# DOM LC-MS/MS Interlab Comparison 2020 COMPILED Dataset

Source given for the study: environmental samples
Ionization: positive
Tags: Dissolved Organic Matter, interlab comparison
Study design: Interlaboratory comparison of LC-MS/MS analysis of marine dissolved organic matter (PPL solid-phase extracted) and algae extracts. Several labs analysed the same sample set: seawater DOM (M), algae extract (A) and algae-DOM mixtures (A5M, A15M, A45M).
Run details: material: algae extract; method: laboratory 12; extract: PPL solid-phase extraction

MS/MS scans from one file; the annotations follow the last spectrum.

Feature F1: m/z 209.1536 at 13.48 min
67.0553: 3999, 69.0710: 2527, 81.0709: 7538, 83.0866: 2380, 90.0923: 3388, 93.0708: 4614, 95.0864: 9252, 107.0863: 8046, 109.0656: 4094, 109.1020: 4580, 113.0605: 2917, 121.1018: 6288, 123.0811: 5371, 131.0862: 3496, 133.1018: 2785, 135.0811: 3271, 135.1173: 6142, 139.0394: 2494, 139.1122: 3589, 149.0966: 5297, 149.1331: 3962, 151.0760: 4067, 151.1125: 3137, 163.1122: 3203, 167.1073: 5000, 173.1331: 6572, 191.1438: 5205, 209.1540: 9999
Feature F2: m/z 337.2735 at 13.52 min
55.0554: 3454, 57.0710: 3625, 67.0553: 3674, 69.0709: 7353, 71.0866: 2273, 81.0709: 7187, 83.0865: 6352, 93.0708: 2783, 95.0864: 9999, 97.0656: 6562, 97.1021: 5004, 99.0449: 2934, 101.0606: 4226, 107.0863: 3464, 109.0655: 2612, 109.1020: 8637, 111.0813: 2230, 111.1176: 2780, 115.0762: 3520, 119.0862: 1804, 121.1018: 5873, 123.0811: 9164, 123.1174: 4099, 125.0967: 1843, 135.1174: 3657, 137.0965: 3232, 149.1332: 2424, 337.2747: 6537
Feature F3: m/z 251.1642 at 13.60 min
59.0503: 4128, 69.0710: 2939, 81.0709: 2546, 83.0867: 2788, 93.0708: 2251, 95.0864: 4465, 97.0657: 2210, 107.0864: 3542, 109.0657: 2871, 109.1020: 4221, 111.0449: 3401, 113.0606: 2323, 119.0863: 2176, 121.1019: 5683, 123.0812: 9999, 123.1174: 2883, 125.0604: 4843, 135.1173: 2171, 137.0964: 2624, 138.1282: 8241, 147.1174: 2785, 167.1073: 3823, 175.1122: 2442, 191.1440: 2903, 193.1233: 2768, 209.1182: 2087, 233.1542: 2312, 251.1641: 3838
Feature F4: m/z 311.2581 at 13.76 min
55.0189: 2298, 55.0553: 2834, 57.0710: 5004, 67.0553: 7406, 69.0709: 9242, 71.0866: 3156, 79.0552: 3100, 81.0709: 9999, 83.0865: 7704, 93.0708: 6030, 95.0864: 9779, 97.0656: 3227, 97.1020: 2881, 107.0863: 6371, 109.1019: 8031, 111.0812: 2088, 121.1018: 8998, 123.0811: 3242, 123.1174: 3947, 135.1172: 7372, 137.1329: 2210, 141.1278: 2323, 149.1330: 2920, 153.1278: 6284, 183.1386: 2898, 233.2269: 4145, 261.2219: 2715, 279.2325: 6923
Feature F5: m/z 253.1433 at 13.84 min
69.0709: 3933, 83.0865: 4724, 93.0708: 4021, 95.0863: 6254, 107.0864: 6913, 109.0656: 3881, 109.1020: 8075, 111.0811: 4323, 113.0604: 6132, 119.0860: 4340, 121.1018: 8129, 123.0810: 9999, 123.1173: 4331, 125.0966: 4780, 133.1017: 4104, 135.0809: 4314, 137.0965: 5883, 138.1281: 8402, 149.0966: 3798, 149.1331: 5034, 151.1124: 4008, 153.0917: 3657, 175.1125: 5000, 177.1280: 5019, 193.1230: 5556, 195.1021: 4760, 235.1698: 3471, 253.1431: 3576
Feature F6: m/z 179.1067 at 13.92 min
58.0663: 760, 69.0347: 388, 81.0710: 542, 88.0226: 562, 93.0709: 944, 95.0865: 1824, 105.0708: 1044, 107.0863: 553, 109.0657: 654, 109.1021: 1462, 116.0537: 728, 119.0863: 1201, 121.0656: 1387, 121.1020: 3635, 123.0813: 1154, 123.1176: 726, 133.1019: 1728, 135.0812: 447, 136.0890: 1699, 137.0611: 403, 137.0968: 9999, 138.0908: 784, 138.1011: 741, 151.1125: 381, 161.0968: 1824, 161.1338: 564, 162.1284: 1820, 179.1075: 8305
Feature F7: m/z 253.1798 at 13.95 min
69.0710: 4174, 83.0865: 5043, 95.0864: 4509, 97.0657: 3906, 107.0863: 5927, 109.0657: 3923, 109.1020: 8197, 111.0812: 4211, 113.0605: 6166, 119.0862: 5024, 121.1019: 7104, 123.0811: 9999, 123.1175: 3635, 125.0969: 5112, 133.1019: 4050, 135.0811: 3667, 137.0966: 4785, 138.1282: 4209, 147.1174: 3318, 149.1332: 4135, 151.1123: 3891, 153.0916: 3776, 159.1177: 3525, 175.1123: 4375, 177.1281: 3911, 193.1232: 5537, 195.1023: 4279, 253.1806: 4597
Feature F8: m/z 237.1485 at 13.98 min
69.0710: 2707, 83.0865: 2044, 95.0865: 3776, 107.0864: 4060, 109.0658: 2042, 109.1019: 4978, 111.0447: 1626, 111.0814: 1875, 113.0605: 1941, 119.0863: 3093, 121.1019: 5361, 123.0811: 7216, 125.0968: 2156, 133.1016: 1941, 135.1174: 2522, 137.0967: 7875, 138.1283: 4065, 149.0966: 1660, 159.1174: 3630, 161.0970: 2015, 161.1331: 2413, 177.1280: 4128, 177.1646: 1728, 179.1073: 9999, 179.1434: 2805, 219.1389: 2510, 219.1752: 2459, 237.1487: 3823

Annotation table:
F1 (209.1536): Ion formula C13H21O2+; adduct and structure open.
Peak formulas, by exact mass: 209.1540: C13H21O2+ (precursor); 191.1438: C13H19O+; 173.1331: C13H17+; 167.1073: C10H15O2+; 163.1122: C11H15O+; 151.1125: C10H15O+; 151.0760: C9H11O2+; 149.1331: C11H17+; 149.0966: C10H13O+; 139.1122: C9H15O+; 135.0811: C9H11O+; 131.0862: C10H11+; 113.0605: C6H9O2+; 109.1020: C8H13+; 109.0656: C7H9O+; 107.0863: C8H11+; 95.0864: C7H11+; 93.0708: C7H9+; 83.0866: C6H11+; 81.0709: C6H9+; 69.0710: C5H9+; 67.0553: C5H7+
F2 (337.2735): Ion formula C21H37O3+; adduct and structure open.
Peak formulas, by exact mass: 337.2747: C21H37O3+ (precursor); 149.1332: C11H17+; 119.0862: C9H11+; 115.0762: C6H11O2+; 111.1176: C8H15+; 111.0813: C7H11O+; 109.1020: C8H13+; 109.0655: C7H9O+; 107.0863: C8H11+; 101.0606: C5H9O2+; 99.0449: C5H7O2+; 97.1021: C7H13+; 97.0656: C6H9O+; 95.0864: C7H11+; 93.0708: C7H9+; 83.0865: C6H11+; 81.0709: C6H9+; 71.0866: C5H11+; 69.0709: C5H9+; 67.0553: C5H7+; 57.0710: C4H9+; 55.0554: C4H7+
F3 (251.1642): Likely formula C15H22O3 ([M+H]+, ion C15H23O3+).
Peak formulas, by exact mass: 251.1641: C15H23O3+ (precursor); 209.1182: C12H17O3+; 193.1233: C12H17O2+; 191.1440: C13H19O+; 175.1122: C12H15O+; 167.1073: C10H15O2+; 147.1174: C11H15+; 125.0604: C7H9O2+; 119.0863: C9H11+; 113.0606: C6H9O2+; 111.0449: C6H7O2+; 109.1020: C8H13+; 109.0657: C7H9O+; 107.0864: C8H11+; 97.0657: C6H9O+; 95.0864: C7H11+; 93.0708: C7H9+; 83.0867: C6H11+; 81.0709: C6H9+; 69.0710: C5H9+; 59.0503: C3H7O+
F4 (311.2581): Ion formula C19H35O3+; adduct and structure open. Likely class: Glycerolipids.
Peak formulas, by exact mass: 183.1386: C11H19O2+; 153.1278: C10H17O+; 149.1330: C11H17+; 141.1278: C9H17O+; 137.1329: C10H17+; 111.0812: C7H11O+; 109.1019: C8H13+; 107.0863: C8H11+; 97.1020: C7H13+; 97.0656: C6H9O+; 95.0864: C7H11+; 93.0708: C7H9+; 83.0865: C6H11+; 81.0709: C6H9+; 79.0552: C6H7+; 71.0866: C5H11+; 69.0709: C5H9+; 67.0553: C5H7+; 57.0710: C4H9+; 55.0553: C4H7+; 55.0189: C3H3O+
F5 (253.1433): Ion formula C14H21O4+; adduct and structure open.
Peak formulas, by exact mass: 253.1431: C14H21O4+ (precursor); 195.1021: C11H15O3+; 193.1230: C12H17O2+; 177.1280: C12H17O+; 175.1125: C12H15O+; 153.0917: C9H13O2+; 151.1124: C10H15O+; 149.1331: C11H17+; 149.0966: C10H13O+; 135.0809: C9H11O+; 119.0860: C9H11+; 113.0604: C6H9O2+; 111.0811: C7H11O+; 109.1020: C8H13+; 109.0656: C7H9O+; 107.0864: C8H11+; 95.0863: C7H11+; 93.0708: C7H9+; 83.0865: C6H11+; 69.0709: C5H9+
F6 (179.1067): Ion formula C11H15O2+; adduct and structure open. Likely class: Organooxygen compounds. Co-elutes with F8, which gives this ion as a fragment: possibly formed in the source.
Peak formulas, by exact mass: 179.1075: C11H15O2+ (precursor); 161.0968: C11H13O+; 137.0611: C8H9O2+; 136.0890: C9H12O+•; 135.0812: C9H11O+; 121.0656: C8H9O+; 119.0863: C9H11+; 109.1021: C8H13+; 109.0657: C7H9O+; 107.0863: C8H11+; 105.0708: C8H9+; 95.0865: C7H11+; 93.0709: C7H9+; 81.0710: C6H9+
F7 (253.1798): Ion formula C15H25O3+; adduct and structure open.
Peak formulas, by exact mass: 253.1806: C15H25O3+ (precursor); 195.1023: C11H15O3+; 193.1232: C12H17O2+; 177.1281: C12H17O+; 175.1123: C12H15O+; 159.1177: C12H15+; 153.0916: C9H13O2+; 151.1123: C10H15O+; 149.1332: C11H17+; 147.1174: C11H15+; 135.0811: C9H11O+; 119.0862: C9H11+; 113.0605: C6H9O2+; 111.0812: C7H11O+; 109.1020: C8H13+; 109.0657: C7H9O+; 107.0863: C8H11+; 97.0657: C6H9O+; 95.0864: C7H11+; 83.0865: C6H11+; 69.0710: C5H9+
F8 (237.1485): Ion formula C14H21O3+; adduct and structure open.
Peak formulas, by exact mass: 237.1487: C14H21O3+ (precursor); 219.1389: C14H19O2+; 179.1434: C12H19O+; 179.1073: C11H15O2+; 177.1280: C12H17O+; 161.1331: C12H17+; 161.0970: C11H13O+; 159.1174: C12H15+; 149.0966: C10H13O+; 119.0863: C9H11+; 113.0605: C6H9O2+; 111.0814: C7H11O+; 111.0447: C6H7O2+; 109.1019: C8H13+; 109.0658: C7H9O+; 107.0864: C8H11+; 95.0865: C7H11+; 83.0865: C6H11+; 69.0710: C5H9+
Candidates for C14H20O3 [M+H]+, with the chance of each: CC(=O)C=C(C)C12OOC(C=C1C)CC2(C)C (0.19); CC(=O)C=C(C)C12OC1(C)C1OC1CC2(C)C (0.05); something else (0.76)
